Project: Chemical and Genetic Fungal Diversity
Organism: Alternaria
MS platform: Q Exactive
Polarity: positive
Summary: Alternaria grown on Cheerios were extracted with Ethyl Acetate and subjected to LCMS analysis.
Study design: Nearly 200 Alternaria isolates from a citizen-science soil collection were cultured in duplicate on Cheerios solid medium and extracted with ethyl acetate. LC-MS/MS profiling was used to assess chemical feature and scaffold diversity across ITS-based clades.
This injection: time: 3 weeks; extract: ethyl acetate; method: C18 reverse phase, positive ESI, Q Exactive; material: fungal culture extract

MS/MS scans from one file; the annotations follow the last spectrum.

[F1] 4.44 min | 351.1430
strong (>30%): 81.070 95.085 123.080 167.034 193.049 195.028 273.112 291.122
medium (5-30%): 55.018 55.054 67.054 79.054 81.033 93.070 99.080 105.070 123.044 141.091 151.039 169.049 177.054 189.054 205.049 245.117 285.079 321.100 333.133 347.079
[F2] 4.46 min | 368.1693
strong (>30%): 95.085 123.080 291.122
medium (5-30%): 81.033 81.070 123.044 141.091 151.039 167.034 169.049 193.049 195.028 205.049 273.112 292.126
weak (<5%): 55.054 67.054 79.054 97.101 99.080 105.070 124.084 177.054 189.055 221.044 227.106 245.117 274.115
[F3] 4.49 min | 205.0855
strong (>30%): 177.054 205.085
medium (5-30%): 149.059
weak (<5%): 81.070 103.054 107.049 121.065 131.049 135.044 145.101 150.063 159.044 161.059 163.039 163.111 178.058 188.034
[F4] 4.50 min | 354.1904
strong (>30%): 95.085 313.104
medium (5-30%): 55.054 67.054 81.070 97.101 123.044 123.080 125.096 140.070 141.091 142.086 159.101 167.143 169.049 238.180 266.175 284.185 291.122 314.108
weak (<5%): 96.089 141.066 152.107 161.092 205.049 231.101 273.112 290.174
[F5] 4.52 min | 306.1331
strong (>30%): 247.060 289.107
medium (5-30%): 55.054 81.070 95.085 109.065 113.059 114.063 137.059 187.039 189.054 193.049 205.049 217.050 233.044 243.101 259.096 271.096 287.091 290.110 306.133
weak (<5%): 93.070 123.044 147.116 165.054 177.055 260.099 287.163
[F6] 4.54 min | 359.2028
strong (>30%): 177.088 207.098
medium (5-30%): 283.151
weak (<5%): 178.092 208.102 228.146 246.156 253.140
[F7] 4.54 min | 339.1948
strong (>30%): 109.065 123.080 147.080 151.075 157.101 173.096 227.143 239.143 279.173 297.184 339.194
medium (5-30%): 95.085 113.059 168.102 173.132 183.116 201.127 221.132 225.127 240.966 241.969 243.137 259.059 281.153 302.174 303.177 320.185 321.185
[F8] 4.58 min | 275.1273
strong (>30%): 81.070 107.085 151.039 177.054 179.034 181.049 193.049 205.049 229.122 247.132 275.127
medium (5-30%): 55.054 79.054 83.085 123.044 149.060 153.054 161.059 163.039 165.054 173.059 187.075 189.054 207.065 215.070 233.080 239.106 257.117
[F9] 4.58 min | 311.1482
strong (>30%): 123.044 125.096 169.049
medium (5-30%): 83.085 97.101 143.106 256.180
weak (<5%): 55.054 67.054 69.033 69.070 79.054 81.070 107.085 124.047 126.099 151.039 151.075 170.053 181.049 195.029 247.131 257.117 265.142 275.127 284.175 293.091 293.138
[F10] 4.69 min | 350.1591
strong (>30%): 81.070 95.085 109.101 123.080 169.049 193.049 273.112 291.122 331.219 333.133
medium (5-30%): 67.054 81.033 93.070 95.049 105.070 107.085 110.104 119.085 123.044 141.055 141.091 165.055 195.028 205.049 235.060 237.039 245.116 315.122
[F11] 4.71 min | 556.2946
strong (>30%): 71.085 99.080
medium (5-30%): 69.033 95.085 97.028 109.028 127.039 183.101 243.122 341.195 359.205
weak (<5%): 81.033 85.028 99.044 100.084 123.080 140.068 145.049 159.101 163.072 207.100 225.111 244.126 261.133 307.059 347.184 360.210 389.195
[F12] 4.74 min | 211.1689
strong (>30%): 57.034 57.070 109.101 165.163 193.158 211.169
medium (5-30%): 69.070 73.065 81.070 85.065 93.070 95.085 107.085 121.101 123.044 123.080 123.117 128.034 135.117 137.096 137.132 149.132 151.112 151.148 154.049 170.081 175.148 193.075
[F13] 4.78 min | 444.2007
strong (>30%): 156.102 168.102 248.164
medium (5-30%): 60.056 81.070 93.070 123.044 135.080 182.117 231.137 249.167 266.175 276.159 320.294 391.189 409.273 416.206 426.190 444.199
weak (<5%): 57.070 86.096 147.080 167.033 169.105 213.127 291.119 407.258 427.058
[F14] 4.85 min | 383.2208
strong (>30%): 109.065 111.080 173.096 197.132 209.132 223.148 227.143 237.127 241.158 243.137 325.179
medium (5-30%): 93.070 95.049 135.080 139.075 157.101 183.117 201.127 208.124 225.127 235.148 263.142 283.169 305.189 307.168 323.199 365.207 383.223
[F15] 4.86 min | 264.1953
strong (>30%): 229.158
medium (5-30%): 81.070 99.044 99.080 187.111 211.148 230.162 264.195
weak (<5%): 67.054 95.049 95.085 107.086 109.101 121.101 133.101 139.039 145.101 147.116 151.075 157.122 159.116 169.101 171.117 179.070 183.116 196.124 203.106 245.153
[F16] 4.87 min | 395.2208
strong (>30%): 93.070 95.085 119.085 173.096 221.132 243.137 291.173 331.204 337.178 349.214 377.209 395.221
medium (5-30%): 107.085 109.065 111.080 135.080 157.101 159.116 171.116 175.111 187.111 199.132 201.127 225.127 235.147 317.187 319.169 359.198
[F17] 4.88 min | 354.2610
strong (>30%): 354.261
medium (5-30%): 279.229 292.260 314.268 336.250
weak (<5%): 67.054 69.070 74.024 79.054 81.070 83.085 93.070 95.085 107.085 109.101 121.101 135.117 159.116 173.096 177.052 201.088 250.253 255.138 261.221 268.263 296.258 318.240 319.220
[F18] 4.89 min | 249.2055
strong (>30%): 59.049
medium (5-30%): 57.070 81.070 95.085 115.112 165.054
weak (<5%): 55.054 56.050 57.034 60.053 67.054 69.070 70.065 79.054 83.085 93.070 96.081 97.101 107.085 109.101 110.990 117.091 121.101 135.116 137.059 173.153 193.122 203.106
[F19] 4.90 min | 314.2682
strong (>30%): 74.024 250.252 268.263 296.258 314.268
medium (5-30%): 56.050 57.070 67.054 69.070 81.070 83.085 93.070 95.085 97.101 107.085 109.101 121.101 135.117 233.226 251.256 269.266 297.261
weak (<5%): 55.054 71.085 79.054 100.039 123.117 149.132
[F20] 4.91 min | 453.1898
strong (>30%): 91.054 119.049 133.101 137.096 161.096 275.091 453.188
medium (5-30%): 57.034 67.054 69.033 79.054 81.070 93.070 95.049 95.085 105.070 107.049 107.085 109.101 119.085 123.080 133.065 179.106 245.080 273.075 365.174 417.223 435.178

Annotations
F1 (351.1430): Ion C18H23O7+, likely [M+H]+ of C18H22O7; structure open.
Ranked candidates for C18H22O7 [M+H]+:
  Alterchromanone A, CC(=O)OC(C)CCCC1CC(=O)c2c(CC(=O)O)cc(O)cc2O1 (10%)
  CC(=O)OC1CCCC(C)OC(=O)Cc2cc(O)cc(O)c2C(=O)C1 (in silico) (8%)
  something else (82%)
Peaks:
  m/z 55.018 C3H3O+
  m/z 55.054 C4H7+
  m/z 67.054 C5H7+
  m/z 79.054 C6H7+
  m/z 81.033 C5H5O+
  m/z 81.070 C6H9+
  m/z 93.070 C7H9+
  m/z 95.085 C7H11+
  m/z 99.080 C6H11O+
  m/z 105.070 C8H9+
  m/z 123.044 C7H7O2+
  m/z 123.080 C8H11O+
  m/z 141.091 C8H13O2+
  m/z 151.039 C8H7O3+
  m/z 167.034 C8H7O4+
  m/z 169.049 C8H9O4+
  m/z 177.054 C10H9O3+
  m/z 189.054 C11H9O3+
  m/z 193.049 C10H9O4+
  m/z 195.028 C9H7O5+
  m/z 205.049 C11H9O4+
  m/z 245.117 C15H17O3+
  m/z 273.112 C16H17O4+ (loss of C2H6O3)
  m/z 291.122 C16H19O5+ (loss of C2H4O2)
  m/z 333.133 C18H21O6+ (loss of H2O)
F2 (368.1693): Ion C18H26NO7+, likely [M+NH4]+ of C18H22O7; structure open.
Ranked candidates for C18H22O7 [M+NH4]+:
  CC(=O)OC1CCCC(C)OC(=O)Cc2cc(O)cc(O)c2C(=O)C1 (in silico) (15%)
  Alterchromanone A, CC(=O)OC(C)CCCC1CC(=O)c2c(CC(=O)O)cc(O)cc2O1 (6%)
  something else (79%)
Peaks:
  m/z 81.033 C5H5O+
  m/z 81.070 C6H9+
  m/z 95.085 C7H11+
  m/z 123.044 C7H7O2+
  m/z 123.080 C8H11O+
  m/z 141.091 C8H13O2+
  m/z 151.039 C8H7O3+
  m/z 167.034 C8H7O4+
  m/z 169.049 C8H9O4+
  m/z 193.049 C10H9O4+
  m/z 195.028 C9H7O5+
  m/z 205.049 C11H9O4+
  m/z 273.112 C16H17O4+ (loss of C2H9NO3)
  m/z 291.122 C16H19O5+ (loss of C2H7NO2)
F3 (205.0855): Ion formula C12H13O3+; adduct and structure open. Class: Naphthalenes. Confidence 1.00.
Peaks:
  m/z 107.049 C7H7O+ (loss of C5H6O2)
  m/z 149.059 C9H9O2+ (loss of C3H4O)
  m/z 177.054 C10H9O3+ (loss of C2H4)
  m/z 205.085 C12H13O3+ precursor
F4 (354.1904): Ion formula C18H28NO6+; adduct and structure open. Confidence 1.00.
Peaks:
  m/z 55.054 C4H7+
  m/z 67.054 C5H7+
  m/z 81.070 C6H9+
  m/z 95.085 C7H11+
  m/z 97.101 C7H13+
  m/z 123.044 C7H7O2+
  m/z 123.080 C8H11O+
  m/z 125.096 C8H13O+
  m/z 141.091 C8H13O2+
  m/z 152.107 C9H14NO+
  m/z 159.101 C8H15O3+
  m/z 167.143 C11H19O+
  m/z 169.049 C8H9O4+
  m/z 238.180 C14H24NO2+
  m/z 266.175 C15H24NO3+ (loss of C3H4O3)
  m/z 284.185 C15H26NO4+ (loss of C3H2O2)
  m/z 291.122 C16H19O5+ (loss of C2H9NO)
F5 (306.1331): Ion C16H20NO5+, likely [M+NH4]+ of C16H16O5; structure open.
Peaks:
  m/z 55.054 C4H7+
  m/z 81.070 C6H9+
  m/z 95.085 C7H11+
  m/z 109.065 C7H9O+
  m/z 113.059 C6H9O2+
  m/z 137.059 C8H9O2+
  m/z 177.055 C10H9O3+
  m/z 187.039 C11H7O3+
  m/z 189.054 C11H9O3+
  m/z 193.049 C10H9O4+
  m/z 205.049 C11H9O4+
  m/z 217.050 C12H9O4+ (loss of C4H11NO)
  m/z 233.044 C12H9O5+ (loss of C4H11N)
  m/z 243.101 C15H15O3+ (loss of CH5NO2)
  m/z 247.060 C13H11O5+ (loss of C3H9N)
  m/z 259.096 C15H15O4+ (loss of CH5NO)
  m/z 271.096 C16H15O4+ (loss of H2O + NH3)
  m/z 289.107 C16H17O5+ (loss of NH3)
  m/z 306.133 C16H20NO5+ precursor
F6 (359.2028): Ion formula C14H27N6O5+; adduct and structure open. Confidence 0.97.
Ranked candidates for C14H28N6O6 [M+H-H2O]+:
  COCN(CO)c1nc(N(COC)COC)nc(N(COC)COC)n1 (30%)
  something else (70%)
Peaks:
  m/z 177.088 C7H9N6+
  m/z 283.151 C11H19N6O3+ (loss of C3H8O2)
F7 (339.1948): Ion formula C22H27O3+; adduct and structure open. Confidence 1.00.
Peaks:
  m/z 95.085 C7H11+
  m/z 109.065 C7H9O+
  m/z 113.059 C6H9O2+
  m/z 123.080 C8H11O+
  m/z 147.080 C10H11O+
  m/z 151.075 C9H11O2+
  m/z 157.101 C12H13+
  m/z 173.096 C12H13O+
  m/z 173.132 C13H17+
  m/z 183.116 C14H15+
  m/z 201.127 C14H17O+
  m/z 221.132 C17H17+
  m/z 225.127 C16H17O+
  m/z 227.143 C16H19O+
  m/z 239.143 C17H19O+
  m/z 243.137 C16H19O2+ (loss of C6H8O)
  m/z 279.173 C20H23O+ (loss of C2H4O2)
  m/z 281.153 C19H21O2+ (loss of C3H6O)
  m/z 297.184 C20H25O2+ (loss of C2H2O)
  m/z 321.185 C22H25O2+ (loss of H2O)
  m/z 339.194 C22H27O3+ precursor
F8 (275.1273): Ion formula C16H19O4+; adduct and structure open.
Peaks:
  m/z 55.054 C4H7+
  m/z 79.054 C6H7+
  m/z 81.070 C6H9+
  m/z 83.085 C6H11+
  m/z 107.085 C8H11+
  m/z 123.044 C7H7O2+
  m/z 149.060 C9H9O2+
  m/z 151.039 C8H7O3+
  m/z 153.054 C8H9O3+
  m/z 161.059 C10H9O2+
  m/z 163.039 C9H7O3+
  m/z 165.054 C9H9O3+
  m/z 173.059 C11H9O2+
  m/z 177.054 C10H9O3+ (loss of C6H10O)
  m/z 179.034 C9H7O4+ (loss of C7H12)
  m/z 181.049 C9H9O4+ (loss of C7H10)
  m/z 187.075 C12H11O2+ (loss of C4H8O2)
  m/z 189.054 C11H9O3+ (loss of C5H10O)
  m/z 193.049 C10H9O4+ (loss of C6H10)
  m/z 205.049 C11H9O4+ (loss of C5H10)
  m/z 207.065 C11H11O4+ (loss of C5H8)
  m/z 215.070 C13H11O3+ (loss of C3H8O)
  m/z 229.122 C15H17O2+ (loss of CH2O2)
  m/z 233.080 C13H13O4+ (loss of C3H6)
  m/z 239.106 C16H15O2+ (loss of 2 H2O)
  m/z 247.132 C15H19O3+ (loss of CO)
  m/z 257.117 C16H17O3+ (loss of H2O)
  m/z 275.127 C16H19O4+ precursor
F9 (311.1482): Ion C16H23O6+, likely [M+H]+ of C16H22O6; structure open. Class: Organooxygen compounds. Confidence 1.00.
Peaks:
  m/z 55.054 C4H7+
  m/z 83.085 C6H11+
  m/z 97.101 C7H13+
  m/z 123.044 C7H7O2+
  m/z 125.096 C8H13O+
  m/z 143.106 C8H15O2+
  m/z 169.049 C8H9O4+
F10 (350.1591): Ion formula probably C18H24NO6+. Confidence 0.89.
Peaks:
  m/z 67.054 C5H7+
  m/z 81.033 C5H5O+
  m/z 81.070 C6H9+
  m/z 93.070 C7H9+
  m/z 95.049 C6H7O+
  m/z 95.085 C7H11+
  m/z 105.070 C8H9+
  m/z 107.085 C8H11+
  m/z 109.101 C8H13+
  m/z 119.085 C9H11+
  m/z 123.044 C7H7O2+
  m/z 123.080 C8H11O+
  m/z 141.055 C7H9O3+
  m/z 141.091 C8H13O2+
  m/z 165.055 C9H9O3+
  m/z 169.049 C8H9O4+
  m/z 193.049 C10H9O4+
  m/z 195.028 C9H7O5+
  m/z 205.049 C11H9O4+
  m/z 235.060 C12H11O5+
  m/z 237.039 C11H9O6+
  m/z 245.116 C15H17O3+
  m/z 273.112 C16H17O4+ (loss of C2H7NO2)
  m/z 291.122 C16H19O5+ (loss of C2H5NO)
  m/z 315.122 C18H19O5+ (loss of H2O + NH3)
  m/z 333.133 C18H21O6+ (loss of NH3)
F11 (556.2946): Ion C24H46NO13+, likely [M+NH4]+ of C24H42O13; structure open. Class: Saccharolipids.
Ranked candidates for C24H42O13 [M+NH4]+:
  CCC(C)CC(=O)OC1C(CO)OC(OC2(CO)OC(CO)C(O)C2O)C(OC(=O)CC(C)CC)C1O (8%)
  CCCCCC(=O)OC1C(O)OC(COC2OC(CO)C(OC(=O)CCCCC)C(O)C2O)C(O)C1O (4%)
  CCCCCC(=O)OCC1OC(OC2OC(COC(=O)CCCCC)C(O)C(O)C2O)C(O)C(O)C1O (4%)
  CCCCCC(=O)OC1C(O)C(O)OC(COC2OC(CO)C(O)C(OC(=O)CCCCC)C2O)C1O (3%)
  something else (81%)
Peaks:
  m/z 69.033 C4H5O+
  m/z 71.085 C5H11+
  m/z 95.085 C7H11+
  m/z 97.028 C5H5O2+
  m/z 99.080 C6H11O+
  m/z 109.028 C6H5O2+
  m/z 127.039 C6H7O3+
  m/z 183.101 C10H15O3+
  m/z 243.122 C12H19O5+
  m/z 359.205 C18H31O7+
F12 (211.1689): Ion C13H23O2+, likely [M+H]+ of C13H22O2; structure open. Confidence 1.00.
Ranked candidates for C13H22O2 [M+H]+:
  Neryl propionate, CCC(=O)OCC=C(C)CCC=C(C)C (14%)
  something else (86%)
Peaks:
  m/z 57.034 C3H5O+
  m/z 57.070 C4H9+
  m/z 69.070 C5H9+
  m/z 73.065 C4H9O+
  m/z 81.070 C6H9+
  m/z 85.065 C5H9O+
  m/z 93.070 C7H9+
  m/z 95.085 C7H11+
  m/z 107.085 C8H11+
  m/z 109.101 C8H13+
  m/z 121.101 C9H13+ (loss of C4H10O2)
  m/z 123.080 C8H11O+ (loss of C5H12O)
  m/z 123.117 C9H15+ (loss of C4H8O2)
  m/z 135.117 C10H15+ (loss of C3H8O2)
  m/z 137.096 C9H13O+ (loss of C4H10O)
  m/z 137.132 C10H17+ (loss of C3H6O2)
  m/z 149.132 C11H17+ (loss of C2H6O2)
  m/z 151.112 C10H15O+ (loss of C3H8O)
  m/z 151.148 C11H19+ (loss of C2H4O2)
  m/z 165.163 C12H21+ (loss of CH2O2)
  m/z 175.148 C13H19+ (loss of 2 H2O)
  m/z 193.158 C13H21O+ (loss of H2O)
  m/z 211.169 C13H23O2+ precursor
F13 (444.2007): Ion formula C24H30NO7+; adduct and structure open. Confidence 0.94.
Peaks:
  m/z 57.070 C4H9+
  m/z 81.070 C6H9+
  m/z 86.096 C5H12N+
  m/z 93.070 C7H9+
  m/z 123.044 C7H7O2+
  m/z 135.080 C9H11O+
  m/z 156.102 C8H14NO2+
  m/z 167.033 C8H7O4+
  m/z 168.102 C9H14NO2+
  m/z 182.117 C10H16NO2+
  m/z 213.127 C15H17O+
  m/z 231.137 C15H19O2+
  m/z 248.164 C15H22NO2+
  m/z 266.175 C15H24NO3+
  m/z 276.159 C16H22NO3+
  m/z 416.206 C23H30NO6+ (loss of CO)
  m/z 426.190 C24H28NO6+ (loss of H2O)
  m/z 444.199 C24H30NO7+ precursor
F14 (383.2208): Ion formula C24H31O4+; adduct and structure open.
Peaks:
  m/z 93.070 C7H9+
  m/z 95.049 C6H7O+
  m/z 109.065 C7H9O+
  m/z 111.080 C7H11O+
  m/z 135.080 C9H11O+
  m/z 139.075 C8H11O2+
  m/z 157.101 C12H13+
  m/z 173.096 C12H13O+
  m/z 183.117 C14H15+
  m/z 197.132 C15H17+
  m/z 201.127 C14H17O+
  m/z 208.124 C16H16+•
  m/z 209.132 C16H17+
  m/z 223.148 C17H19+
  m/z 225.127 C16H17O+
  m/z 227.143 C16H19O+
  m/z 235.148 C18H19+
  m/z 237.127 C17H17O+
  m/z 241.158 C17H21O+
  m/z 243.137 C16H19O2+
  m/z 263.142 C19H19O+
  m/z 283.169 C19H23O2+
  m/z 305.189 C22H25O+ (loss of C2H6O3)
  m/z 307.168 C21H23O2+ (loss of C3H8O2)
  m/z 323.199 C22H27O2+ (loss of C2H4O2)
  m/z 325.179 C21H25O3+ (loss of C3H6O)
  m/z 383.223 C24H31O4+ precursor
F15 (264.1953): Ion C16H26NO2+, likely [M+NH4]+ of C16H22O2; structure open. Confidence 0.94.
Peaks:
  m/z 81.070 C6H9+
  m/z 99.044 C5H7O2+
  m/z 99.080 C6H11O+
  m/z 187.111 C13H15O+ (loss of C3H11NO)
  m/z 211.148 C16H19+ (loss of 2 H2O + NH3)
  m/z 229.158 C16H21O+ (loss of H2O + NH3)
  m/z 264.195 C16H26NO2+ precursor
F16 (395.2208): Ion formula C25H31O4+; adduct and structure open.
Peaks:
  m/z 93.070 C7H9+
  m/z 95.085 C7H11+
  m/z 107.085 C8H11+
  m/z 109.065 C7H9O+
  m/z 111.080 C7H11O+
  m/z 119.085 C9H11+
  m/z 135.080 C9H11O+
  m/z 157.101 C12H13+
  m/z 159.116 C12H15+
  m/z 171.116 C13H15+
  m/z 173.096 C12H13O+
  m/z 175.111 C12H15O+
  m/z 187.111 C13H15O+
  m/z 199.132 C11H19O3+
  m/z 201.127 C14H17O+
  m/z 221.132 C17H17+
  m/z 225.127 C16H17O+
  m/z 235.147 C18H19+
  m/z 243.137 C16H19O2+
  m/z 291.173 C21H23O+
  m/z 319.169 C22H23O2+ (loss of C3H8O2)
  m/z 331.204 C24H27O+ (loss of CH2O2 + H2O)
  m/z 337.178 C22H25O3+ (loss of C3H6O)
  m/z 395.221 C25H31O4+ precursor
F17 (354.2610): Ion C18H37NNaO4+, likely [M+Na]+ of C18H37NO4; structure open.
Ranked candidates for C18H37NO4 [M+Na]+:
  Simplifungin, CCCCCCC(O)CCCCCCCCC(O)C(N)C(=O)O (13%)
  something else (87%)
Peaks:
  m/z 67.054 C5H7+
  m/z 69.070 C5H9+
  m/z 74.024 C2H4NO2+
  m/z 79.054 C6H7+
  m/z 81.070 C6H9+
  m/z 83.085 C6H11+
  m/z 93.070 C7H9+
  m/z 95.085 C7H11+
  m/z 107.085 C8H11+
  m/z 109.101 C8H13+
  m/z 121.101 C9H13+
  m/z 135.117 C10H15+
  m/z 159.116 C12H15+
  m/z 250.253 C17H32N+
  m/z 261.221 C18H29O+ (loss of H8NNaO3)
  m/z 268.263 C17H34NO+ (loss of CH3NaO3)
  m/z 279.229 C16H32NaO2+ (loss of C2H5NO2)
  m/z 292.260 C17H35NNaO+ (loss of CH2O3)
  m/z 296.258 C18H34NO2+ (loss of H3NaO2)
  m/z 314.268 C18H36NO3+ (loss of HNaO)
  m/z 336.250 C18H35NNaO3+ (loss of H2O)
  m/z 354.261 C18H37NNaO4+ precursor
F18 (249.2055): Ion C13H29O4+, likely [M+H]+ of C13H28O4; structure open. Class: Organooxygen compounds.
Ranked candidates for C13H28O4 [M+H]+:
  2-[2-(2-butoxypropoxy)propoxy]propan-1-ol, CCCCOC(C)COC(C)COC(C)CO (6%)
  3-[3-(3-butoxypropoxy)propoxy]propan-1-ol, CCCCOCCCOCCCOCCCO (6%)
  something else (88%)
Peaks:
  m/z 57.070 C4H9+
  m/z 59.049 C3H7O+
  m/z 81.070 C6H9+
  m/z 95.085 C7H11+
  m/z 115.112 C7H15O+
F19 (314.2682): Ion formula C18H36NO3+; adduct and structure open. Confidence 1.00.
Peaks:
  m/z 55.054 C4H7+
  m/z 56.050 C3H6N+
  m/z 57.070 C4H9+
  m/z 67.054 C5H7+
  m/z 69.070 C5H9+
  m/z 74.024 C2H4NO2+
  m/z 79.054 C6H7+
  m/z 81.070 C6H9+
  m/z 83.085 C6H11+
  m/z 93.070 C7H9+
  m/z 95.085 C7H11+
  m/z 97.101 C7H13+
  m/z 107.085 C8H11+
  m/z 109.101 C8H13+
  m/z 121.101 C9H13+
  m/z 135.117 C10H15+
  m/z 149.132 C11H17+
  m/z 233.226 C17H29+ (loss of CH7NO3)
  m/z 250.252 C17H32N+ (loss of CH2O2 + H2O)
  m/z 268.263 C17H34NO+ (loss of CH2O2)
  m/z 296.258 C18H34NO2+ (loss of H2O)
  m/z 314.268 C18H36NO3+ precursor
F20 (453.1898): Ion formula C26H29O7+; adduct and structure open.
Peaks:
  m/z 57.034 C3H5O+
  m/z 67.054 C5H7+
  m/z 69.033 C4H5O+
  m/z 79.054 C6H7+
  m/z 81.070 C6H9+
  m/z 91.054 C7H7+
  m/z 93.070 C7H9+
  m/z 95.049 C6H7O+
  m/z 95.085 C7H11+
  m/z 105.070 C8H9+
  m/z 107.049 C7H7O+
  m/z 107.085 C8H11+
  m/z 109.101 C8H13+
  m/z 119.049 C8H7O+
  m/z 119.085 C9H11+
  m/z 123.080 C8H11O+
  m/z 133.065 C9H9O+
  m/z 133.101 C10H13+
  m/z 137.096 C9H13O+
  m/z 161.096 C11H13O+
  m/z 179.106 C11H15O2+
  m/z 245.080 C14H13O4+
  m/z 273.075 C15H13O5+
  m/z 275.091 C15H15O5+
  m/z 365.174 C23H25O4+ (loss of C3H4O3)
  m/z 435.178 C26H27O6+ (loss of H2O)
  m/z 453.188 C26H29O7+ precursor
